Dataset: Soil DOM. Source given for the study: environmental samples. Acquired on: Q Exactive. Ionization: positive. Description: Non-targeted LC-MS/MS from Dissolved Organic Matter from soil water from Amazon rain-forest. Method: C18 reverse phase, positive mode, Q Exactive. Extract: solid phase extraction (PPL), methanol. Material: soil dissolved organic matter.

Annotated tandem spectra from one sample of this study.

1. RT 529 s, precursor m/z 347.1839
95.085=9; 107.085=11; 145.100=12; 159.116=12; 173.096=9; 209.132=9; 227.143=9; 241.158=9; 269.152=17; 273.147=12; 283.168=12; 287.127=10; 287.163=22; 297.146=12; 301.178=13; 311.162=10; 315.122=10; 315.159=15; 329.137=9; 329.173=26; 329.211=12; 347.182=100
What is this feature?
Ion formula C20H27O5+; adduct and structure open. Estimated probability 1.00.
Peak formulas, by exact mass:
- m/z 95.085 C7H11+
- m/z 107.085 C8H11+
- m/z 145.100 C11H13+
- m/z 159.116 C12H15+
- m/z 173.096 C12H13O+
- m/z 209.132 C16H17+
- m/z 227.143 C16H19O+
- m/z 241.158 C17H21O+
- m/z 269.152 C18H21O2+
- m/z 273.147 C17H21O3+
- m/z 283.168 C19H23O2+
- m/z 287.127 C17H19O4+
- m/z 287.163 C18H23O3+
- m/z 301.178 C19H25O3+
- m/z 311.162 C20H23O3+
- m/z 315.159 C19H23O4+
- m/z 329.173 C20H25O4+
- m/z 347.182 C20H27O5+ precursor

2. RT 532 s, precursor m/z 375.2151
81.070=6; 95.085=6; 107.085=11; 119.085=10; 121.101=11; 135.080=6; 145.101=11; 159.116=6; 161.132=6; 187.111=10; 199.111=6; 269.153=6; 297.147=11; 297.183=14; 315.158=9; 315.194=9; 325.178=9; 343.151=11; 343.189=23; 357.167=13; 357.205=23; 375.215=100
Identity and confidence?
Ion formula C22H31O5+; adduct and structure open. Estimated probability 1.00.
Peak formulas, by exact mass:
- m/z 81.070 C6H9+
- m/z 95.085 C7H11+
- m/z 107.085 C8H11+
- m/z 119.085 C9H11+
- m/z 121.101 C9H13+
- m/z 135.080 C9H11O+
- m/z 145.101 C11H13+
- m/z 159.116 C12H15+
- m/z 161.132 C12H17+
- m/z 187.111 C13H15O+
- m/z 199.111 C14H15O+
- m/z 269.153 C18H21O2+
- m/z 297.147 C19H21O3+
- m/z 297.183 C20H25O2+
- m/z 315.158 C19H23O4+
- m/z 315.194 C20H27O3+
- m/z 325.178 C21H25O3+
- m/z 343.189 C21H27O4+
- m/z 357.205 C22H29O4+
- m/z 375.215 C22H31O5+ precursor

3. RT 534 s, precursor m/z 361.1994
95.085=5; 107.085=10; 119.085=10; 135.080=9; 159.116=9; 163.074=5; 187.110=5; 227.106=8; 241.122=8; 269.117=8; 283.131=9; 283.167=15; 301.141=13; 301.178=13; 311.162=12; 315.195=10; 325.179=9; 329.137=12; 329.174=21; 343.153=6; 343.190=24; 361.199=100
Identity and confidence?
Ion formula C21H29O5+; adduct and structure open. Estimated probability 1.00.
Peak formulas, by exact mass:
- m/z 95.085 C7H11+
- m/z 107.085 C8H11+
- m/z 119.085 C9H11+
- m/z 135.080 C9H11O+
- m/z 159.116 C12H15+
- m/z 163.074 C10H11O2+
- m/z 187.110 C13H15O+
- m/z 227.106 C15H15O2+
- m/z 241.122 C16H17O2+
- m/z 301.178 C19H25O3+
- m/z 311.162 C20H23O3+
- m/z 315.195 C20H27O3+
- m/z 325.179 C21H25O3+
- m/z 329.174 C20H25O4+
- m/z 343.190 C21H27O4+
- m/z 361.199 C21H29O5+ precursor

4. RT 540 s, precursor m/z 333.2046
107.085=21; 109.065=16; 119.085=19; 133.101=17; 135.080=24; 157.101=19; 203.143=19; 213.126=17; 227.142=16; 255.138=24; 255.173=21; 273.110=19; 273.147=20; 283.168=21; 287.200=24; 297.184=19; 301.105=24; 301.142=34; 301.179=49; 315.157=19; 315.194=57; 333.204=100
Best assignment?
Ion formula C20H29O4+; adduct and structure open. Estimated probability 0.99.
Peak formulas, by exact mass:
- m/z 107.085 C8H11+
- m/z 109.065 C7H9O+
- m/z 119.085 C9H11+
- m/z 133.101 C10H13+
- m/z 135.080 C9H11O+
- m/z 157.101 C12H13+
- m/z 203.143 C14H19O+
- m/z 213.126 C15H17O+
- m/z 227.142 C16H19O+
- m/z 255.173 C18H23O+
- m/z 273.147 C17H21O3+
- m/z 283.168 C19H23O2+
- m/z 287.200 C19H27O2+
- m/z 297.184 C20H25O2+
- m/z 301.179 C19H25O3+
- m/z 315.194 C20H27O3+
- m/z 333.204 C20H29O4+ precursor

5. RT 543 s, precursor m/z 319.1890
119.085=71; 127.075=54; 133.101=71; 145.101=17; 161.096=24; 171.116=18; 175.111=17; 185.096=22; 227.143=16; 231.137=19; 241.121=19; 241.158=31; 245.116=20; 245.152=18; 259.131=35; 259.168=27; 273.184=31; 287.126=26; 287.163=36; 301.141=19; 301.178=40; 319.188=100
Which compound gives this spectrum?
Ion formula C19H27O4+; adduct and structure open. Estimated probability 1.00.
Peak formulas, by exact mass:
- m/z 119.085 C9H11+
- m/z 127.075 C7H11O2+
- m/z 133.101 C10H13+
- m/z 145.101 C11H13+
- m/z 161.096 C11H13O+
- m/z 171.116 C13H15+
- m/z 175.111 C12H15O+
- m/z 185.096 C13H13O+
- m/z 231.137 C15H19O2+
- m/z 241.121 C16H17O2+
- m/z 241.158 C17H21O+
- m/z 245.116 C15H17O3+
- m/z 245.152 C16H21O2+
- m/z 259.131 C16H19O3+
- m/z 259.168 C17H23O2+
- m/z 273.184 C18H25O2+
- m/z 287.163 C18H23O3+
- m/z 301.178 C19H25O3+
- m/z 319.188 C19H27O4+ precursor

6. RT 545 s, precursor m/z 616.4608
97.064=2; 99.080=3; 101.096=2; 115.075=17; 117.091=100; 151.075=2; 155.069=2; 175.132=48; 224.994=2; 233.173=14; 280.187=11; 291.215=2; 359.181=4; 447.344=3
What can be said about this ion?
[M+NH4]+ of C30H62O11: PPG (10), CC(O)COC(C)COC(C)COC(C)COC(C)COC(C)COC(C)COC(C)COC(C)COC(C)CO, or an isomer much like it. Class: Organooxygen compounds. Estimated probability 0.93.
Possible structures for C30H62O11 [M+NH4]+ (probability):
- 0.47 PPG (10), CC(O)COC(C)COC(C)COC(C)COC(C)COC(C)COC(C)COC(C)COC(C)COC(C)CO
- 0.10 CC(O)COC(C)COC(C)COC(C)COC(C)COCC(C)OCC(C)OCC(C)OCC(C)OCC(C)O
- 0.43 something else
Peak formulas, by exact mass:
- m/z 115.075 C6H11O2+
- m/z 117.091 C6H13O2+
- m/z 175.132 C9H19O3+
- m/z 233.173 C12H25O4+

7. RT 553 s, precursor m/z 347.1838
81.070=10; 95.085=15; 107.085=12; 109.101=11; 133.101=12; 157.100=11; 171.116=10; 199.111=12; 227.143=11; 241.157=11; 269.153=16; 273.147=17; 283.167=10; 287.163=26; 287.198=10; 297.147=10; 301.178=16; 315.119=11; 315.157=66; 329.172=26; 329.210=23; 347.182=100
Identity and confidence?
Ion formula C20H27O5+; adduct and structure open. Estimated probability 1.00.
Peak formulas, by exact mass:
- m/z 81.070 C6H9+
- m/z 95.085 C7H11+
- m/z 107.085 C8H11+
- m/z 109.101 C8H13+
- m/z 133.101 C10H13+
- m/z 157.100 C12H13+
- m/z 171.116 C13H15+
- m/z 199.111 C14H15O+
- m/z 227.143 C16H19O+
- m/z 241.157 C17H21O+
- m/z 269.153 C18H21O2+
- m/z 273.147 C17H21O3+
- m/z 283.167 C19H23O2+
- m/z 287.163 C18H23O3+
- m/z 297.147 C19H21O3+
- m/z 301.178 C19H25O3+
- m/z 315.157 C19H23O4+
- m/z 329.172 C20H25O4+
- m/z 347.182 C20H27O5+ precursor

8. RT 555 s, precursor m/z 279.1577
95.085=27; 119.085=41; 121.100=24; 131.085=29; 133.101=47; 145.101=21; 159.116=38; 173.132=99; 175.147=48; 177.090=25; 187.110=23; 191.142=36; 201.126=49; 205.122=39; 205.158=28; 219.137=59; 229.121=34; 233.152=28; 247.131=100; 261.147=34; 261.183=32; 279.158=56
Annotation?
Ion formula C16H23O4+; adduct and structure open. Estimated probability 1.00.
Peak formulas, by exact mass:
- m/z 95.085 C7H11+
- m/z 119.085 C9H11+
- m/z 121.100 C9H13+
- m/z 131.085 C10H11+
- m/z 133.101 C10H13+
- m/z 145.101 C11H13+
- m/z 159.116 C12H15+
- m/z 173.132 C13H17+
- m/z 175.147 C13H19+
- m/z 177.090 C11H13O2+
- m/z 187.110 C13H15O+
- m/z 191.142 C13H19O+
- m/z 201.126 C14H17O+
- m/z 205.122 C13H17O2+
- m/z 205.158 C14H21O+
- m/z 219.137 C14H19O2+
- m/z 229.121 C15H17O2+
- m/z 233.152 C15H21O2+
- m/z 247.131 C15H19O3+
- m/z 261.147 C16H21O3+
- m/z 279.158 C16H23O4+ precursor

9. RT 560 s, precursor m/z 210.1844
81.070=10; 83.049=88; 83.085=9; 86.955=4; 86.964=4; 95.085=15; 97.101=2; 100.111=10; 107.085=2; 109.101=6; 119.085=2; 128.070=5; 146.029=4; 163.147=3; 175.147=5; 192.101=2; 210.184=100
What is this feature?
Ion formula C13H24NO+; adduct and structure open. Estimated probability 0.99.
Peak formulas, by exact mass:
- m/z 81.070 C6H9+
- m/z 83.049 C5H7O+
- m/z 83.085 C6H11+
- m/z 95.085 C7H11+
- m/z 100.111 C6H14N+
- m/z 109.101 C8H13+
- m/z 175.147 C13H19+
- m/z 210.184 C13H24NO+ precursor

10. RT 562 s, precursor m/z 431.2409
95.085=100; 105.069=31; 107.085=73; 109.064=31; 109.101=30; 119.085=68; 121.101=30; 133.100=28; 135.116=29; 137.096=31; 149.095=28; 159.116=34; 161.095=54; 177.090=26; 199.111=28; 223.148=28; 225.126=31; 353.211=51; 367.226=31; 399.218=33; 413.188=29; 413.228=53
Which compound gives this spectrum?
Ion formula C25H35O6+; adduct and structure open. Estimated probability 1.00.
Peak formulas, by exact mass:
- m/z 95.085 C7H11+
- m/z 105.069 C8H9+
- m/z 107.085 C8H11+
- m/z 109.064 C7H9O+
- m/z 109.101 C8H13+
- m/z 119.085 C9H11+
- m/z 121.101 C9H13+
- m/z 133.100 C10H13+
- m/z 135.116 C10H15+
- m/z 137.096 C9H13O+
- m/z 149.095 C10H13O+
- m/z 159.116 C12H15+
- m/z 161.095 C11H13O+
- m/z 177.090 C11H13O2+
- m/z 199.111 C14H15O+
- m/z 223.148 C17H19+
- m/z 225.126 C16H17O+
- m/z 353.211 C23H29O3+
- m/z 367.226 C24H31O3+

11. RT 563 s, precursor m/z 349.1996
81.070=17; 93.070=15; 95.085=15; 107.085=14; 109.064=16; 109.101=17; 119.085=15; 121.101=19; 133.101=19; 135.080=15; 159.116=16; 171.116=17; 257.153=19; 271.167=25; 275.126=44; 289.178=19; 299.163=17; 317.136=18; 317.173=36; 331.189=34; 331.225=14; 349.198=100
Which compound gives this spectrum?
Ion formula C20H29O5+; adduct and structure open. Estimated probability 0.99.
Peak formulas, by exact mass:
- m/z 81.070 C6H9+
- m/z 93.070 C7H9+
- m/z 95.085 C7H11+
- m/z 107.085 C8H11+
- m/z 109.064 C7H9O+
- m/z 109.101 C8H13+
- m/z 119.085 C9H11+
- m/z 121.101 C9H13+
- m/z 133.101 C10H13+
- m/z 135.080 C9H11O+
- m/z 159.116 C12H15+
- m/z 171.116 C13H15+
- m/z 257.153 C17H21O2+
- m/z 271.167 C18H23O2+
- m/z 275.126 C16H19O4+
- m/z 289.178 C18H25O3+
- m/z 299.163 C19H23O3+
- m/z 317.173 C19H25O4+
- m/z 331.189 C20H27O4+
- m/z 349.198 C20H29O5+ precursor

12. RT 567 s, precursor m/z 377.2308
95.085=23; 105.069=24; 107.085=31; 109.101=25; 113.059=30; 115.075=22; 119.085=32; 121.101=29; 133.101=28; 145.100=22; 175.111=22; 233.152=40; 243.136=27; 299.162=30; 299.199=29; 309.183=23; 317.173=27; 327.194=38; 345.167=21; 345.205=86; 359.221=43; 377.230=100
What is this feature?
Ion formula C22H33O5+; adduct and structure open. Estimated probability 0.99.
Peak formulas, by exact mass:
- m/z 95.085 C7H11+
- m/z 105.069 C8H9+
- m/z 107.085 C8H11+
- m/z 109.101 C8H13+
- m/z 113.059 C6H9O2+
- m/z 115.075 C6H11O2+
- m/z 119.085 C9H11+
- m/z 121.101 C9H13+
- m/z 133.101 C10H13+
- m/z 145.100 C11H13+
- m/z 175.111 C12H15O+
- m/z 233.152 C15H21O2+
- m/z 243.136 C16H19O2+
- m/z 299.162 C19H23O3+
- m/z 299.199 C20H27O2+
- m/z 309.183 C21H25O2+
- m/z 317.173 C19H25O4+
- m/z 327.194 C21H27O3+
- m/z 345.205 C21H29O4+
- m/z 359.221 C22H31O4+
- m/z 377.230 C22H33O5+ precursor

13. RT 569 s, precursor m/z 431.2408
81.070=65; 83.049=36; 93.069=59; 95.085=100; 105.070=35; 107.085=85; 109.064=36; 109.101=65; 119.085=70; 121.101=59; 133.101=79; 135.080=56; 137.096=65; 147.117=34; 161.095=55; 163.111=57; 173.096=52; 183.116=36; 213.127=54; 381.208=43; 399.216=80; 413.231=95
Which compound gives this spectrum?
Unknown.

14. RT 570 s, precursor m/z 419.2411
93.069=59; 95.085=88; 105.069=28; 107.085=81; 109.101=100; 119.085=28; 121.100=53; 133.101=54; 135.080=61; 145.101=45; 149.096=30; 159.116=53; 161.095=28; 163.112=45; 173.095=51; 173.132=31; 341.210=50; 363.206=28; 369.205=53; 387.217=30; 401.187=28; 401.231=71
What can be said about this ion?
Unassigned.

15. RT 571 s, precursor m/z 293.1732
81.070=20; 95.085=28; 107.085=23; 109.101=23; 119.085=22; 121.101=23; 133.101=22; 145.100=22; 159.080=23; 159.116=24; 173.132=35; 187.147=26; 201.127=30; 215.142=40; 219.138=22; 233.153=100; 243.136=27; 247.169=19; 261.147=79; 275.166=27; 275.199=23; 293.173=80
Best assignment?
Ion formula C17H25O4+; adduct and structure open. Estimated probability 1.00.
Peak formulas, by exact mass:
- m/z 81.070 C6H9+
- m/z 95.085 C7H11+
- m/z 107.085 C8H11+
- m/z 109.101 C8H13+
- m/z 119.085 C9H11+
- m/z 121.101 C9H13+
- m/z 133.101 C10H13+
- m/z 145.100 C11H13+
- m/z 159.080 C11H11O+
- m/z 159.116 C12H15+
- m/z 173.132 C13H17+
- m/z 187.147 C14H19+
- m/z 201.127 C14H17O+
- m/z 215.142 C15H19O+
- m/z 219.138 C14H19O2+
- m/z 233.153 C15H21O2+
- m/z 243.136 C16H19O2+
- m/z 247.169 C16H23O2+
- m/z 261.147 C16H21O3+
- m/z 293.173 C17H25O4+ precursor

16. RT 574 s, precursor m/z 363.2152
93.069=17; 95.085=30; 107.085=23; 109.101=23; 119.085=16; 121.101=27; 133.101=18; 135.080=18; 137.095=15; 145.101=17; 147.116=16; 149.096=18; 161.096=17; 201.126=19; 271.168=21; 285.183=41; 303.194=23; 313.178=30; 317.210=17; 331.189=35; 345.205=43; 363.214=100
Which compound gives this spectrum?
C21H31O5+; most likely C21H30O5 as [M+H]+. No structure assigned. Estimated probability 0.91.
Peak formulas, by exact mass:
- m/z 93.069 C7H9+
- m/z 95.085 C7H11+
- m/z 107.085 C8H11+
- m/z 109.101 C8H13+
- m/z 119.085 C9H11+
- m/z 121.101 C9H13+
- m/z 133.101 C10H13+
- m/z 135.080 C9H11O+
- m/z 137.095 C9H13O+
- m/z 145.101 C11H13+
- m/z 147.116 C11H15+
- m/z 149.096 C10H13O+
- m/z 161.096 C11H13O+
- m/z 201.126 C14H17O+
- m/z 271.168 C18H23O2+
- m/z 285.183 C19H25O2+
- m/z 303.194 C19H27O3+
- m/z 313.178 C20H25O3+
- m/z 317.210 C20H29O3+
- m/z 331.189 C20H27O4+
- m/z 345.205 C21H29O4+
- m/z 363.214 C21H31O5+ precursor

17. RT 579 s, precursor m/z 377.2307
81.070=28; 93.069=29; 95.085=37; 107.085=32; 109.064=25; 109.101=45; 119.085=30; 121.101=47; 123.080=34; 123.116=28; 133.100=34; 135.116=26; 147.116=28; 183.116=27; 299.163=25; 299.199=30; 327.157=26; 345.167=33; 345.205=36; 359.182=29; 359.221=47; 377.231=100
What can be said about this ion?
Ion formula C22H33O5+; adduct and structure open. Estimated probability 1.00.
Peak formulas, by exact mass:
- m/z 81.070 C6H9+
- m/z 93.069 C7H9+
- m/z 95.085 C7H11+
- m/z 107.085 C8H11+
- m/z 109.064 C7H9O+
- m/z 109.101 C8H13+
- m/z 119.085 C9H11+
- m/z 121.101 C9H13+
- m/z 123.080 C8H11O+
- m/z 123.116 C9H15+
- m/z 133.100 C10H13+
- m/z 135.116 C10H15+
- m/z 147.116 C11H15+
- m/z 183.116 C14H15+
- m/z 299.163 C19H23O3+
- m/z 299.199 C20H27O2+
- m/z 345.205 C21H29O4+
- m/z 359.221 C22H31O4+
- m/z 377.231 C22H33O5+ precursor

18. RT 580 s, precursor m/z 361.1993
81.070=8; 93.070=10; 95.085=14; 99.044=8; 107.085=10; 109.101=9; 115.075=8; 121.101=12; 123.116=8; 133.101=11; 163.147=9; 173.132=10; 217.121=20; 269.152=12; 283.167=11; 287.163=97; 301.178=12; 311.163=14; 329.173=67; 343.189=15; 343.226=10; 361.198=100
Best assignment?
Ion formula C21H29O5+; adduct and structure open. Estimated probability 1.00.
Peak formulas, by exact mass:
- m/z 81.070 C6H9+
- m/z 93.070 C7H9+
- m/z 95.085 C7H11+
- m/z 99.044 C5H7O2+
- m/z 107.085 C8H11+
- m/z 109.101 C8H13+
- m/z 115.075 C6H11O2+
- m/z 121.101 C9H13+
- m/z 123.116 C9H15+
- m/z 133.101 C10H13+
- m/z 163.147 C12H19+
- m/z 173.132 C13H17+
- m/z 217.121 C14H17O2+
- m/z 269.152 C18H21O2+
- m/z 287.163 C18H23O3+
- m/z 301.178 C19H25O3+
- m/z 311.163 C20H23O3+
- m/z 329.173 C20H25O4+
- m/z 343.189 C21H27O4+
- m/z 361.198 C21H29O5+ precursor

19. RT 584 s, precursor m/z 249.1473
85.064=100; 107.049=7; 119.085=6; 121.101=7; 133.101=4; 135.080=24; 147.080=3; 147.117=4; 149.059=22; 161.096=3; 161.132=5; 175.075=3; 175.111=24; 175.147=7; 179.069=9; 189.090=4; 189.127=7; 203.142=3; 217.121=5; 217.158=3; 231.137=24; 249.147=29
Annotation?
Ion formula C15H21O3+; adduct and structure open. Estimated probability 1.00.
Peak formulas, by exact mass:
- m/z 85.064 C5H9O+
- m/z 107.049 C7H7O+
- m/z 119.085 C9H11+
- m/z 121.101 C9H13+
- m/z 135.080 C9H11O+
- m/z 147.117 C11H15+
- m/z 149.059 C9H9O2+
- m/z 161.132 C12H17+
- m/z 175.111 C12H15O+
- m/z 175.147 C13H19+
- m/z 179.069 C10H11O3+
- m/z 189.127 C13H17O+
- m/z 217.121 C14H17O2+
- m/z 231.137 C15H19O2+
- m/z 249.147 C15H21O3+ precursor

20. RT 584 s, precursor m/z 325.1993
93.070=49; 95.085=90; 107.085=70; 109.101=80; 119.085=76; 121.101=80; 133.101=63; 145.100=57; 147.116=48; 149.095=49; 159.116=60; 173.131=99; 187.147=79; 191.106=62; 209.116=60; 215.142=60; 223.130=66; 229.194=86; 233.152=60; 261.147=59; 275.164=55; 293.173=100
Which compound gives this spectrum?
Ion formula C18H29O5+; adduct and structure open. Estimated probability 0.96.
Peak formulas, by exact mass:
- m/z 93.070 C7H9+
- m/z 95.085 C7H11+
- m/z 107.085 C8H11+
- m/z 109.101 C8H13+
- m/z 119.085 C9H11+
- m/z 121.101 C9H13+
- m/z 133.101 C10H13+
- m/z 145.100 C11H13+
- m/z 147.116 C11H15+
- m/z 149.095 C10H13O+
- m/z 159.116 C12H15+
- m/z 173.131 C13H17+
- m/z 187.147 C14H19+
- m/z 191.106 C12H15O2+
- m/z 209.116 C12H17O3+
- m/z 215.142 C15H19O+
- m/z 229.194 C17H25+
- m/z 233.152 C15H21O2+
- m/z 261.147 C16H21O3+
- m/z 275.164 C17H23O3+
- m/z 293.173 C17H25O4+

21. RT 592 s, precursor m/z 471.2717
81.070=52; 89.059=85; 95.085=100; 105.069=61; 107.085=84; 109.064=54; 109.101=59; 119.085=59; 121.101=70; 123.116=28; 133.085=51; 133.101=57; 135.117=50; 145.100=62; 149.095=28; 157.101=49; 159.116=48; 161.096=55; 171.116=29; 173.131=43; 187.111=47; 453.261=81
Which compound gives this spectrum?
Unassigned.

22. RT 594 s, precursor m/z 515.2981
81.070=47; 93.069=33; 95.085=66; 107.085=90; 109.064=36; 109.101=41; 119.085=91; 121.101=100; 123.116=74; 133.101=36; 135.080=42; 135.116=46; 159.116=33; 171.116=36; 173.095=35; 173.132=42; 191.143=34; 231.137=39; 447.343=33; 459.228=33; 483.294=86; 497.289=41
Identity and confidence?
Unknown.

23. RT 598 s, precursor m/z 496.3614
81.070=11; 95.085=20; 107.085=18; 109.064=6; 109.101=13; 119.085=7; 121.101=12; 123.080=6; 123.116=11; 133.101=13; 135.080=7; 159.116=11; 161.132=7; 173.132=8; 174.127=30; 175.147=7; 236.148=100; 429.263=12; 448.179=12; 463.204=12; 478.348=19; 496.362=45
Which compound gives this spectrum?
Lipid: LDGTS 18:3 (C28H49NO6, [M+H]+). Double-bond position and branching are not determined.
Peak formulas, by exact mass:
- m/z 81.070 C6H9+
- m/z 95.085 C7H11+
- m/z 107.085 C8H11+
- m/z 109.064 C7H9O+
- m/z 109.101 C8H13+
- m/z 119.085 C9H11+
- m/z 121.101 C9H13+
- m/z 123.080 C8H11O+
- m/z 123.116 C9H15+
- m/z 133.101 C10H13+
- m/z 135.080 C9H11O+
- m/z 159.116 C12H15+
- m/z 161.132 C12H17+
- m/z 173.132 C13H17+
- m/z 174.127 C12H16N+
- m/z 175.147 C13H19+
- m/z 236.148 C10H22NO5+
- m/z 496.362 C28H50NO6+ precursor

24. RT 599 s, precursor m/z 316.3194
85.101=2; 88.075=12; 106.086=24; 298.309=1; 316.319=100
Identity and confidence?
Ion formula C19H42NO2+; adduct and structure open. Estimated probability 1.00.
Peak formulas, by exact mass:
- m/z 85.101 C6H13+
- m/z 298.309 C19H40NO+
- m/z 316.319 C19H42NO2+ precursor

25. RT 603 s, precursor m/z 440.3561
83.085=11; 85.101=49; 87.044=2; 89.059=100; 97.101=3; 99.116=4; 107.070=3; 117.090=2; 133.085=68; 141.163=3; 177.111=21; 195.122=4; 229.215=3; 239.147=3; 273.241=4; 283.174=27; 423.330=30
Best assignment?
C22H50NO7+; most likely C22H46O7 as [M+NH4]+. No structure assigned. Class: Organooxygen compounds. Estimated probability 0.99.
Possible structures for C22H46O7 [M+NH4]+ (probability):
- 0.45 CCCCCCCCCCOCCOCCOCCOCCOCCOCCO
- 0.06 CC(C)CCCCCCCOCCOCCOCCOCCOCCOCCO
- 0.49 something else
Peak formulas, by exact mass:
- m/z 83.085 C6H11+
- m/z 85.101 C6H13+
- m/z 89.059 C4H9O2+
- m/z 99.116 C7H15+
- m/z 133.085 C6H13O3+
- m/z 177.111 C8H17O4+
- m/z 283.174 C12H27O7+
- m/z 423.330 C22H47O7+
